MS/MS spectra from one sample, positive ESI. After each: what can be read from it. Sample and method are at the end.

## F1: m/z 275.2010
93.070 (20) [C7H9+ (loss of C11H18O2)]  95.086 (27) [C7H11+ (loss of C11H16O2)]  107.086 (25) [C8H11+ (loss of C10H16O2)]  109.065 (19) [C7H9O+ (loss of C11H18O)]  111.081 (19) [C7H11O+ (loss of C11H16O)]  119.086 (34) [C9H11+ (loss of C9H16O2)]  121.101 (38) [C9H13+ (loss of C9H14O2)]  131.086 (26) [C10H11+ (loss of C8H16O2)]  133.101 (30) [C10H13+ (loss of C8H14O2)]  135.081 (43) [C9H11O+ (loss of C9H16O)]  145.101 (30) [C11H13+ (loss of C7H14O2)]  157.101 (38) [C12H13+ (loss of C6H14O2)]  159.117 (47) [C12H15+ (loss of C6H12O2)]  173.133 (100) [C13H17+ (loss of C5H10O2)]  183.117 (20)  199.148 (34) [C15H19+ (loss of C3H8O2)]  257.190 (25) [C18H25O+ (loss of H2O)]  275.201 (23) [C18H27O2+ (precursor)]
Annotation: Composition C18H27O2+; not identified further. Likely class: Prenol lipids. Confidence 1.00. Retention 5.1 min.

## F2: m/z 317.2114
79.055 (16) [C6H7+]  91.055 (19) [C7H7+]  93.070 (14) [C7H9+]  99.081 (45) [C6H11O+]  105.070 (14) [C8H9+]  117.070 (42) [C9H9+]  119.086 (15) [C9H11+ (loss of C11H18O3)]  129.070 (21) [C10H9+ (loss of C10H20O3)]  131.086 (19) [C10H11+ (loss of C10H18O3)]  141.070 (13) [C11H9+ (loss of C9H20O3)]  143.085 (16) [C11H11+ (loss of C9H18O3)]  151.112 (84) [C10H15O+ (loss of C10H14O2)]  155.085 (16) [C12H11+ (loss of C8H18O3)]  183.117 (29) [C14H15+ (loss of C6H14O3)]  201.128 (26) [C14H17O+ (loss of C6H12O2)]  251.164 (100) [C15H23O3+ (loss of C5H6)]  299.200 (22) [C20H27O2+ (loss of H2O)]  317.211 (41) [C20H29O3+ (precursor)]
Annotation: Composition C20H29O3+; not identified further. Confidence 1.00. Retention 5.2 min.

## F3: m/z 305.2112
81.070 (13) [C6H9+]  95.086 (8) [C7H11+]  107.086 (5) [C8H11+ (loss of C11H18O3)]  109.065 (6) [C7H9O+ (loss of C12H20O2)]  111.044 (14) [C6H7O2+ (loss of C13H22O)]  125.060 (6) [C7H9O2+ (loss of C12H20O)]  137.060 (100) [C8H9O2+ (loss of C11H20O)]  161.096 (5) [C11H13O+ (loss of C8H16O2)]  277.216 (4) [C18H29O2+ (loss of CO)]  305.209 (11) [C19H29O3+ (precursor)]
Annotation: Composition C19H29O3+; not identified further. Confidence 0.98. Retention 5.4 min.

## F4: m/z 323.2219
81.071 (11) [C6H9+]  95.086 (6) [C7H11+]  109.065 (5) [C7H9O+]  109.102 (5) [C8H13+]  111.044 (14) [C6H7O2+]  125.060 (6) [C7H9O2+ (loss of C12H22O2)]  137.060 (100) [C8H9O2+ (loss of C11H22O2)]  161.096 (7) [C11H13O+ (loss of C8H18O3)]  161.133 (5) [C12H17+ (loss of C7H14O4)]  163.112 (5) [C11H15O+ (loss of C8H16O3)]  175.112 (6) [C12H15O+ (loss of C7H16O3)]  175.149 (5) [C13H19+ (loss of C6H12O4)]  231.211 (6) [C17H27+ (loss of C2H4O4)]  241.195 (6) [C18H25+ (loss of CH6O4)]  259.206 (11) [C18H27O+ (loss of CH2O2 + H2O)]  277.216 (9) [C18H29O2+ (loss of CH2O2)]  305.211 (45) [C19H29O3+ (loss of H2O)]  323.223 (9) [C19H31O4+ (precursor)]
Annotation: Ion C19H31O4+, likely [M+H]+ of C19H30O4; structure open. Confidence 0.76. Retention 5.4 min.

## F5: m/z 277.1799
81.070 (13) [C6H9+ (loss of C11H16O3)]  84.960 (4)  95.086 (4) [C7H11+ (loss of C10H14O3)]  111.044 (12) [C6H7O2+ (loss of C11H18O)]  137.060 (100) [C8H9O2+ (loss of C9H16O)]  147.117 (5) [C11H15+ (loss of C6H10O3)]  161.096 (5) [C11H13O+ (loss of C6H12O2)]  175.112 (4) [C12H15O+ (loss of C5H10O2)]  203.180 (7) [C15H23+ (loss of C2H2O3)]  212.946 (7)  231.175 (6) [C16H23O+ (loss of CH2O2)]  249.185 (4) [C16H25O2+ (loss of CO)]  277.179 (14) [C17H25O3+ (precursor)]
Annotation: Composition C17H25O3+; not identified further. Confidence 1.00. Retention 5.6 min.

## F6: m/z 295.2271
79.055 (19) [C6H7+]  81.071 (71) [C6H9+]  83.086 (18) [C6H11+]  87.045 (53) [C4H7O2+]  93.070 (26) [C7H9+]  95.086 (100) [C7H11+]  105.070 (19) [C8H9+ (loss of C10H22O3)]  107.086 (21) [C8H11+ (loss of C10H20O3)]  109.102 (56) [C8H13+ (loss of C10H18O3)]  115.039 (21) [C5H7O3+ (loss of C13H24)]  119.086 (34) [C9H11+ (loss of C9H20O3)]  121.102 (22) [C9H13+ (loss of C9H18O3)]  123.117 (23) [C9H15+ (loss of C9H16O3)]  133.101 (27) [C10H13+ (loss of C8H18O3)]  135.117 (21) [C10H15+ (loss of C8H16O3)]  141.055 (26) [C7H9O3+ (loss of C11H22)]  231.211 (36)  295.227 (25) [C18H31O3+ (precursor)]
Annotation: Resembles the [M+H-H2O]+ spectrum of FA 18:2 (m/z 263.2369); the precursor differs by +O2. 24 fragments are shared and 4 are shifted. Ion formula C18H31O3+. The scaffold is a hypothesis. Retention 5.6 min.

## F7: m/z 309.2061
79.055 (18) [C6H7+]  81.034 (15) [C5H5O+]  81.070 (34) [C6H9+]  91.055 (16) [C7H7+]  93.070 (30) [C7H9+]  95.050 (29) [C6H7O+]  97.065 (15) [C6H9O+]  107.086 (18) [C8H11+]  113.060 (21) [C6H9O2+ (loss of C12H20O2)]  131.086 (14) [C10H11+ (loss of C8H18O4)]  139.076 (31) [C8H11O2+ (loss of C10H18O2)]  141.055 (100) [C7H9O3+ (loss of C11H20O)]  163.148 (16) [C12H19+ (loss of C6H10O4)]  185.081 (22) [C9H13O4+ (loss of C9H16)]  227.180 (16) [C17H23+ (loss of CH6O4)]  263.201 (44) [C17H27O2+ (loss of CH2O2)]  291.195 (16) [C18H27O3+ (loss of H2O)]  309.206 (24) [C18H29O4+ (precursor)]
Annotation: Composition C18H29O4+; not identified further. Confidence 0.99. Retention 5.6 min.

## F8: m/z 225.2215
81.071 (53) [C6H9+ (loss of C9H20O)]  83.086 (19) [C6H11+ (loss of C9H18O)]  95.086 (100) [C7H11+ (loss of C8H18O)]  97.102 (9) [C7H13+ (loss of C8H16O)]  109.102 (36) [C8H13+ (loss of C7H16O)]  123.117 (12) [C9H15+ (loss of C6H14O)]  137.133 (4) [C10H17+ (loss of C5H12O)]  164.096 (6)  173.101 (9)  182.106 (4)
Annotation: Composition C15H29O+; not identified further. Confidence 1.00. Retention 5.8 min.

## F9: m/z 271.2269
81.071 (56) [C6H9+ (loss of C10H22O3)]  83.086 (21) [C6H11+ (loss of C10H20O3)]  95.086 (100) [C7H11+ (loss of C9H20O3)]  97.102 (14) [C7H13+ (loss of C9H18O3)]  109.102 (49) [C8H13+ (loss of C8H18O3)]  111.117 (11) [C8H15+ (loss of C8H16O3)]  123.117 (24) [C9H15+ (loss of C7H16O3)]  125.133 (4) [C9H17+ (loss of C7H14O3)]  137.133 (13) [C10H17+ (loss of C6H14O3)]  151.148 (8) [C11H19+ (loss of C5H12O3)]  207.211 (16) [C15H27+ (loss of CH2O2 + H2O)]  225.221 (7) [C15H29O+ (loss of CH2O2)]
Annotation: Ion C16H31O3+, likely [M+H]+ of C16H30O3; structure open. Confidence 0.86. Retention 5.8 min.

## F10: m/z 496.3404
86.097 (19) [C5H12N+]  104.108 (84) [C5H14NO+]  125.000 (8) [C2H6O4P+]  184.074 (100) [C5H15NO4P+]  478.330 (9) [C24H49NO6P+ (loss of H2O)]  496.341 (20) [C24H51NO7P+ (precursor)]
Annotation: Fragments are those of a lysophosphatidylcholine. Mass fits LPC 16:0, C24H50NO7P, as [M+H]+. Retention 5.8 min.

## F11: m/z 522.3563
86.097 (19) [C5H12N+]  104.107 (80) [C5H14NO+]  125.000 (8) [C2H6O4P+]  184.073 (100) [C5H15NO4P+]  504.345 (8) [C26H51NO6P+ (loss of H2O)]  522.356 (22) [C26H53NO7P+ (precursor)]
Annotation: lysophosphatidylcholine; LPC 18:1; C26H52NO7P; [M+H]+. The chain is known only by its carbons and double bonds. Retention 6.0 min.

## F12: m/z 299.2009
95.086 (16) [C7H11+]  117.070 (28) [C9H9+ (loss of C11H18O2)]  129.070 (17) [C10H9+ (loss of C10H18O2)]  131.086 (16) [C10H11+ (loss of C10H16O2)]  141.070 (30) [C11H9+ (loss of C9H18O2)]  143.086 (43) [C11H11+ (loss of C9H16O2)]  155.086 (19) [C12H11+ (loss of C8H16O2)]  157.102 (23) [C12H13+ (loss of C8H14O2)]  159.117 (15) [C12H15+ (loss of C8H12O2)]  171.117 (17) [C13H15+ (loss of C7H12O2)]  183.118 (16) [C14H15+ (loss of C6H12O2)]  184.889 (22)  197.133 (29) [C15H17+ (loss of C5H10O2)]  209.133 (26) [C16H17+ (loss of C4H10O2)]  215.143 (36) [C15H19O+ (loss of C5H8O)]  227.143 (23) [C16H19O+ (loss of C4H8O)]  281.190 (38) [C20H25O+ (loss of H2O)]  299.201 (100) [C20H27O2+ (precursor)]
Annotation: Composition C20H27O2+; not identified further. Confidence 1.00. Retention 6.0 min.

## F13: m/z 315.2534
79.055 (23) [C6H7+]  81.070 (71) [C6H9+]  83.086 (34) [C6H11+]  87.045 (53) [C4H7O2+]  93.070 (35) [C7H9+]  95.086 (82) [C7H11+]  97.102 (42) [C7H13+]  107.086 (36) [C8H11+]  109.102 (42) [C8H13+]  115.039 (26)  121.101 (100) [C9H13+ (loss of C9H22O4)]  135.117 (86) [C10H15+ (loss of C8H20O4)]  137.132 (24) [C10H17+ (loss of C8H18O4)]  149.133 (35) [C11H17+ (loss of C7H18O4)]  233.226 (98) [C17H29+ (loss of CH6O4)]  251.237 (41) [C17H31O+ (loss of CH2O2 + H2O)]  269.248 (42) [C17H33O2+ (loss of CH2O2)]  297.243 (69) [C18H33O3+ (loss of H2O)]
Annotation: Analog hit: Avocadene 1-acetate | C=CCCCCCCCCCCCC(O)CC(O)COC(C)=O | [M+H]+ | delta -14.0157 | -CH2. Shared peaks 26, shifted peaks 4. That gives C18H34O4 ([M+H]+). Reads as one CH2 fewer (demethylated form or lower homolog). The link is tentative. Retention 6.1 min.

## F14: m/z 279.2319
79.055 (11) [C6H7+]  81.071 (100) [C6H9+ (loss of C12H22O2)]  93.070 (12) [C7H9+ (loss of C11H22O2)]  95.086 (95) [C7H11+ (loss of C11H20O2)]  107.086 (11) [C8H11+ (loss of C10H20O2)]  109.102 (40) [C8H13+ (loss of C10H18O2)]  121.101 (15) [C9H13+ (loss of C9H18O2)]  123.117 (25) [C9H15+ (loss of C9H16O2)]  131.086 (9) [C10H11+ (loss of C8H20O2)]  135.117 (13) [C10H15+ (loss of C8H16O2)]  137.133 (14) [C10H17+ (loss of C8H14O2)]  145.101 (8) [C11H13+ (loss of C7H18O2)]  149.133 (8) [C11H17+ (loss of C7H14O2)]  159.117 (8)  173.132 (8)  243.210 (11) [C18H27+ (loss of 2 H2O)]  261.222 (11) [C18H29O+ (loss of H2O)]  279.232 (28) [C18H31O2+ (precursor)]
Annotation: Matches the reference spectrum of FA 18:3: C18H30O2, ion [M+H]+. Compound class: fatty acid. Retention 6.1 min.

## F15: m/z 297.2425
79.055 (24) [C6H7+]  81.070 (73) [C6H9+]  83.086 (42) [C6H11+]  87.045 (39) [C4H7O2+]  93.070 (40) [C7H9+]  95.086 (78) [C7H11+]  97.102 (39) [C7H13+]  107.086 (37) [C8H11+ (loss of C10H22O3)]  109.102 (40) [C8H13+ (loss of C10H20O3)]  121.101 (100) [C9H13+ (loss of C9H20O3)]  123.117 (21) [C9H15+ (loss of C9H18O3)]  135.117 (88) [C10H15+ (loss of C8H18O3)]  149.132 (34) [C11H17+ (loss of C7H16O3)]  163.148 (18) [C12H19+ (loss of C6H14O3)]  233.226 (75) [C17H29+ (loss of CH2O2 + H2O)]  251.237 (42) [C17H31O+ (loss of CH2O2)]  269.247 (58) [C17H33O2+ (loss of CO)]  297.242 (42) [C18H33O3+ (precursor)]
Annotation: Composition C18H33O3+; not identified further. Confidence 0.99. Co-elutes with F13, which gives this ion as a fragment: possibly formed in the source. Retention 6.1 min.

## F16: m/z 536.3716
86.097 (18) [C5H12N+]  104.107 (83) [C5H14NO+]  125.000 (7) [C2H6O4P+]  184.073 (100) [C5H15NO4P+]  518.362 (9) [C27H53NO6P+ (loss of H2O)]  536.372 (24) [C27H55NO7P+ (precursor)]
Annotation: LPC 19:1, C27H54NO7P, [M+H]+; lysophosphatidylcholine by its class-specific fragments. The chain is known only by its carbons and double bonds. Retention 6.3 min.

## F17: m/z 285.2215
80.948 (5)  95.086 (6) [C7H11+ (loss of C13H18O)]  117.070 (7) [C9H9+ (loss of C11H20O)]  129.061 (5)  129.070 (35) [C10H9+ (loss of C10H20O)]  131.086 (10) [C10H11+ (loss of C10H18O)]  145.101 (16) [C11H13+ (loss of C9H16O)]  155.085 (7) [C12H11+ (loss of C8H18O)]  157.101 (8) [C12H13+ (loss of C8H16O)]  169.102 (13) [C13H13+ (loss of C7H16O)]  183.117 (20) [C14H15+ (loss of C6H14O)]  197.134 (11) [C15H17+ (loss of C5H12O)]  201.128 (10) [C14H17O+ (loss of C6H12)]  215.889 (6)  241.196 (9) [C18H25+ (loss of C2H4O)]  244.140 (8)  267.210 (28)  285.220 (100) [C20H29O+ (precursor)]
Annotation: Composition C20H29O+; not identified further. Confidence 0.99. Retention 6.3 min.

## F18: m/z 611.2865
407.223 (3)  421.239 (11)  435.254 (1)  451.213 (6)  465.228 (18)  466.234 (5)  479.244 (6)  493.260 (3)  494.267 (7)  507.276 (2)  523.232 (3)  537.249 (7) [C32H33N4O4+ (loss of C3H6O2)]  538.257 (21) [C32H34N4O4+•]  551.265 (4) [C33H35N4O4+ (loss of C2H4O2)]  565.281 (9) [C34H37N4O4+ (loss of CH2O2)]  567.297 (32) [C34H39N4O4+ (loss of CO2)]  611.286 (100) [C35H39N4O6+ (precursor)]
Annotation: Ion C35H39N4O6+, likely [M+H]+ of C35H38N4O6; structure open. Likely class: Tetrapyrroles and derivatives. Confidence 0.97. Retention 6.3 min.
Possible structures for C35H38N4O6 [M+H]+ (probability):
  CCC1=C(C)C2=NC1=CC1=NC(=C(CC(=O)OC)C3=NC(=CC4=NC(=C2)C(CC)=C4C)C(C)C3CCC(=O)O)C(C(=O)O)=C1C (in silico) (6%)
  CCC1c2cc3[nH]c4c(c3C)C(=O)C(C(=O)O)c4c3nc(cc4[nH]c(cc(n2)C1C)c(C(C)=O)c4C)C(C)C3CCC(=O)OC (6%)
  other (88%)

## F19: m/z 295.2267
79.055 (22) [C6H7+]  81.071 (27) [C6H9+]  90.977 (25)  91.055 (12) [C7H7+]  93.070 (37) [C7H9+]  95.086 (27) [C7H11+]  99.081 (23) [C6H11O+ (loss of C12H20O2)]  105.071 (13) [C8H9+ (loss of C10H22O3)]  107.086 (24) [C8H11+ (loss of C10H20O3)]  119.086 (12) [C9H11+ (loss of C9H20O3)]  121.102 (32) [C9H13+ (loss of C9H18O3)]  135.117 (37) [C10H15+ (loss of C8H16O3)]  149.133 (13) [C11H17+ (loss of C7H14O3)]  151.112 (13) [C10H15O+ (loss of C8H16O2)]  158.964 (13)  161.133 (12) [C12H17+ (loss of C6H14O3)]  179.143 (100) [C12H19O+ (loss of C6H12O2)]  277.216 (33) [C18H29O2+ (loss of H2O)]
Annotation: Ion C18H31O3+, likely [M+H]+ of C18H30O3; structure open. Confidence 0.92. Retention 6.4 min.

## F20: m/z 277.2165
79.055 (49) [C6H7+ (loss of C12H22O2)]  81.070 (43) [C6H9+ (loss of C12H20O2)]  91.055 (21) [C7H7+ (loss of C11H22O2)]  93.070 (100) [C7H9+ (loss of C11H20O2)]  95.086 (50) [C7H11+ (loss of C11H18O2)]  99.081 (23) [C6H11O+ (loss of C12H18O)]  105.070 (24) [C8H9+ (loss of C10H20O2)]  107.086 (51) [C8H11+ (loss of C10H18O2)]  109.102 (22) [C8H13+ (loss of C10H16O2)]  119.086 (18) [C9H11+ (loss of C9H18O2)]  121.102 (65) [C9H13+ (loss of C9H16O2)]  133.102 (18) [C10H13+ (loss of C8H16O2)]  135.117 (88) [C10H15+ (loss of C8H14O2)]  149.133 (25) [C11H17+ (loss of C7H12O2)]  161.133 (21) [C12H17+ (loss of C6H12O2)]  179.143 (70) [C12H19O+ (loss of C6H10O)]  212.947 (23)  277.216 (90) [C18H29O2+ (precursor)]
Annotation: Composition C18H29O2+; not identified further. Confidence 1.00. Retention 6.4 min.

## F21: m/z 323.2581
79.055 (20) [C6H7+]  81.071 (78) [C6H9+]  83.086 (37) [C6H11+]  87.045 (58) [C4H7O2+]  93.070 (27) [C7H9+]  95.086 (100) [C7H11+]  97.102 (26) [C7H13+]  107.086 (25) [C8H11+]  109.102 (61) [C8H13+]  115.039 (17) [C5H7O3+]  119.086 (31) [C9H11+]  121.102 (37) [C9H13+]  123.117 (27) [C9H15+]  133.102 (24) [C10H13+ (loss of C10H22O3)]  135.117 (23) [C10H15+ (loss of C10H20O3)]  141.055 (25) [C7H9O3+ (loss of C13H26)]  259.242 (28) [C19H31+ (loss of CH2O2 + H2O)]  323.259 (26) [C20H35O3+ (precursor)]
Annotation: Composition C20H35O3+; not identified further. Confidence 1.00. Retention 6.4 min.

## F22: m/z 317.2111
79.055 (25) [C6H7+]  81.070 (27) [C6H9+]  87.045 (100) [C4H7O2+]  91.055 (51) [C7H7+]  93.070 (27) [C7H9+]  95.086 (25) [C7H11+]  97.065 (72) [C6H9O+]  105.070 (41) [C8H9+]  115.039 (38) [C5H7O3+]  117.070 (48) [C9H9+]  119.086 (31) [C9H11+ (loss of C11H18O3)]  131.086 (38) [C10H11+ (loss of C10H18O3)]  145.101 (35) [C11H13+ (loss of C9H16O3)]  149.096 (30) [C10H13O+ (loss of C10H16O2)]  159.117 (21) [C12H15+ (loss of C8H14O3)]  187.148 (67) [C14H19+ (loss of C6H10O3)]  299.200 (28) [C20H27O2+ (loss of H2O)]  317.210 (49) [C20H29O3+ (precursor)]
Annotation: Composition C20H29O3+; not identified further. Confidence 1.00. Retention 6.4 min.

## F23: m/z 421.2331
80.948 (2)  90.977 (4)  141.089 (2) [C6H14NaO2+]  146.982 (31) [C2H5NaO4P+]  158.965 (2)  203.045 (5) [C6H13NaO4P+]  216.923 (2)  221.055 (9) [C6H15NaO5P+]  321.144 (30) [C12H27NaO6P+ (loss of C6H12O)]  321.182 (1)  421.233 (100) [C18H39NaO7P+ (precursor)]
Annotation: Ion C18H39NaO7P+, likely [M+Na]+ of C18H39O7P; structure open. Likely class: Organic phosphoric acids and derivatives. Confidence 0.99. Retention 6.4 min.
Possible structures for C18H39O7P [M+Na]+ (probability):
  Tri(butoxyethyl)phosphate, CCCCOCCOP(=O)(OCCOCCCC)OCCOCCCC (17%)
  other (83%)

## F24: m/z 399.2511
83.086 (19) [C6H11+]  98.985 (17) [H4O4P+]  101.097 (30) [C6H13O+ (piece *CCOCCCC)]  143.011 (17) [C2H8O5P+]  194.936 (12)  199.073 (100) [C6H16O5P+]  243.100 (5) [C8H20O6P+ (loss of C10H20O)]  262.923 (12)  299.162 (41) [C12H28O6P+ (piece *OP(=O)(OCCOCCCC)OCCOCCCC)]  310.693 (4)  399.250 (9) [C18H40O7P+ (precursor)]
Annotation: [M+H]+, C18H39O7P, CCCCOCCOP(=O)(OCCOCCCC)OCCOCCCC, Tri(butoxyethyl)phosphate [level 2] Regioisomers cannot be ruled out by MS2. Belongs to Organic phosphoric acids and derivatives. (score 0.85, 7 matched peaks). Retention 6.4 min.

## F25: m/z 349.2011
79.055 (40) [C6H7+]  81.071 (40) [C6H9+]  87.045 (19) [C4H7O2+]  91.055 (29) [C7H7+]  93.070 (39) [C7H9+]  95.050 (19) [C6H7O+]  95.086 (19) [C7H11+]  105.070 (30) [C8H9+]  107.050 (24) [C7H7O+]  119.086 (20) [C9H11+]  121.065 (100) [C8H9O+]  123.081 (23) [C8H11O+]  129.070 (23) [C10H9+]  131.086 (27) [C10H11+]  145.101 (27) [C11H13+]  149.060 (31) [C9H9O2+]  149.096 (21) [C10H13O+]  313.180 (19) [C20H25O3+ (loss of 2 H2O)]
Annotation: Ion C20H29O5+, likely [M+H]+ of C20H28O5; structure open. Confidence 0.77. Retention 6.5 min.

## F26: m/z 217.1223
79.055 (11) [C6H7+ (loss of C8H10O2)]  80.949 (18)  91.055 (14) [C7H7+ (loss of C7H10O2)]  105.070 (26) [C8H9+ (loss of C6H8O2)]  117.070 (29) [C9H9+ (loss of C5H8O2)]  129.070 (55) [C10H9+ (loss of C4H8O2)]  133.065 (22) [C9H9O+ (loss of C5H8O)]  143.086 (35) [C11H11+ (loss of C3H6O2)]  155.086 (57) [C12H11+ (loss of C2H6O2)]  157.101 (67) [C12H13+ (loss of C2H4O2)]  166.078 (12) [C13H10+•]  171.081 (11) [C12H11O+ (loss of C2H6O)]  171.117 (84) [C13H15+ (loss of CH2O2)]  173.097 (7) [C12H13O+ (loss of C2H4O)]  181.101 (39) [C14H13+ (loss of 2 H2O)]  189.127 (12) [C13H17O+ (loss of CO)]  199.112 (81) [C14H15O+ (loss of H2O)]  217.123 (100) [C14H17O2+ (precursor)]
Annotation: Composition C14H17O2+; not identified further. Confidence 1.00. Retention 6.7 min.

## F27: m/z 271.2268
81.071 (54) [C6H9+ (loss of C10H22O3)]  83.086 (23) [C6H11+ (loss of C10H20O3)]  95.086 (100) [C7H11+ (loss of C9H20O3)]  97.102 (13) [C7H13+ (loss of C9H18O3)]  109.102 (52) [C8H13+ (loss of C8H18O3)]  111.117 (13) [C8H15+ (loss of C8H16O3)]  123.117 (25) [C9H15+ (loss of C7H16O3)]  125.133 (5) [C9H17+ (loss of C7H14O3)]  137.132 (12) [C10H17+ (loss of C6H14O3)]  151.148 (7) [C11H19+ (loss of C5H12O3)]  207.211 (16) [C15H27+ (loss of CH2O2 + H2O)]  225.221 (8) [C15H29O+ (loss of CH2O2)]
Annotation: Ion C16H31O3+, likely [M+H]+ of C16H30O3; structure open. Confidence 0.86. Retention 6.7 min.

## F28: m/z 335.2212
91.055 (42) [C7H7+]  93.070 (31) [C7H9+]  99.081 (33) [C6H11O+]  105.071 (41) [C8H9+]  129.070 (33) [C10H9+]  131.086 (100) [C10H11+]  145.101 (75) [C11H13+ (loss of C9H18O4)]  157.101 (31) [C12H13+ (loss of C8H18O4)]  165.128 (73) [C11H17O+ (loss of C9H14O3)]  169.101 (38) [C13H13+ (loss of C7H18O4)]  171.117 (34) [C13H15+ (loss of C7H16O4)]  173.097 (53) [C12H13O+ (loss of C8H18O3)]  187.112 (36) [C13H15O+ (loss of C7H16O3)]  191.107 (56) [C12H15O2+ (loss of C8H16O2)]  201.127 (33) [C14H17O+ (loss of C6H14O3)]  205.122 (36)  299.201 (50) [C20H27O2+ (loss of 2 H2O)]  317.249 (67)
Annotation: Composition C20H31O4+; not identified further. Confidence 1.00. Retention 6.7 min.

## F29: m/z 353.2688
80.949 (17)  81.071 (16) [C6H9+]  83.086 (8) [C6H11+]  90.977 (15)  93.071 (12) [C7H9+]  95.086 (19) [C7H11+]  99.081 (11) [C6H11O+]  105.070 (13) [C8H9+]  107.086 (7) [C8H11+]  109.065 (19) [C7H9O+]  109.102 (7) [C8H13+]  121.101 (9) [C9H13+]  133.101 (7) [C10H13+]  165.127 (45) [C11H17O+ (loss of C10H20O3)]  209.191 (15) [C14H25O+ (loss of C7H12O3)]  289.254 (29) [C20H33O+ (loss of CH2O2 + H2O)]  317.248 (87) [C21H33O2+ (loss of 2 H2O)]  335.258 (100) [C21H35O3+ (loss of H2O)]
Annotation: Ion C21H37O4+, likely [M+H]+ of C21H36O4; structure open. Confidence 0.87. Retention 6.7 min.

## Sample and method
Organism: Stachytarpheta cayennensis
Mass spectrometer: Q Exactive
Sample: extract: methanol-water (4:1); latitude and longitude as deposited: 21.65 N, 158.07 W; method: C18 reverse phase, positive mode, Q Exactive; material: plant
Dataset: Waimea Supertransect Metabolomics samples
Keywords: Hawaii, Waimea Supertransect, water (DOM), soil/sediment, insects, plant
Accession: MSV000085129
